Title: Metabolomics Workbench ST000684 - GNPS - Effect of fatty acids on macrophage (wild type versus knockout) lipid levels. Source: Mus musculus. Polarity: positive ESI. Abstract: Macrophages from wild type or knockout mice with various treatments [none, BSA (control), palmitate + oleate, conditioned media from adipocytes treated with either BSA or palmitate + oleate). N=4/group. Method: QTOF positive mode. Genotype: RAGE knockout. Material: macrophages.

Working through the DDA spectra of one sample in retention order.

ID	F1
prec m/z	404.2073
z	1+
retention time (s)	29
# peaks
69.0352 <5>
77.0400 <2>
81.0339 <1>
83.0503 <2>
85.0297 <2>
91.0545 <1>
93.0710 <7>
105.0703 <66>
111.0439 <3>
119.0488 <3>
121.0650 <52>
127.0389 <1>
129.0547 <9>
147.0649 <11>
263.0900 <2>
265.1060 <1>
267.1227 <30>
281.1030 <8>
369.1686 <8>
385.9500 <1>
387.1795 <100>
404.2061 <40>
Ion C22H30NO6+, likely [M+NH4]+ of C22H26O6; structure open. Confidence 0.99.
Ranked candidates for C22H26O6 [M+NH4]+: Cc1ccc(C2OC3COC(c4ccc(C)cc4)OC3C(C(O)CO)O2)cc1 (47%); Cc1cccc(C2OC3COC(c4cccc(C)c4)OC3C(C(O)CO)O2)c1 (6%); Cc1ccccc1C1OC2COC(c3ccccc3C)OC2C(C(O)CO)O1 (5%); Cc1ccc(C2OCC(C3OC(c4ccc(C)cc4)OC3C(O)CO)O2)cc1 (4%); something else (38%)
Assigned peaks: 105.0703 C8H9+; 121.0650 C8H9O+; 129.0547 C6H9O3+; 147.0649 C6H11O4+; 267.1227 C14H19O5+; 281.1030 C14H17O6+; 369.1686 C22H25O5+; 387.1795 C22H27O6+; 404.2061 precursor

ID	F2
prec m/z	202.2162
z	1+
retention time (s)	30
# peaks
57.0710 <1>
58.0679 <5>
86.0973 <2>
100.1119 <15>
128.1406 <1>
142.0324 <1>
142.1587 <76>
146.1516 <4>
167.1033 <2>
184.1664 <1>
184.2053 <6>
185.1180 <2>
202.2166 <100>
Composition C12H28NO+; not identified further. Confidence 1.00.
Assigned peaks: 100.1119 C6H14N+; 142.1587 C9H20N+; 184.2053 C12H26N+; 202.2166 precursor

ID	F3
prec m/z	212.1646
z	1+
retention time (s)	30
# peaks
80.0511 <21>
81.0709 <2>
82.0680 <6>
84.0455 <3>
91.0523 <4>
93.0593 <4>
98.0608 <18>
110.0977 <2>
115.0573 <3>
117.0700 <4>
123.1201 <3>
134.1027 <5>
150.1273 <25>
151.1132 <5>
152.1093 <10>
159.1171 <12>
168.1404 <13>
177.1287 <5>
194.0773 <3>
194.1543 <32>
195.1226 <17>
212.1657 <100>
Composition C12H22NO2+; not identified further. Confidence 0.98.
Assigned peaks: 81.0709 C6H9+; 98.0608 C5H8NO+; 117.0700 C9H9+; 150.1273 C10H16N+; 159.1171 C12H15+; 194.1543 C12H20NO+; 212.1657 precursor
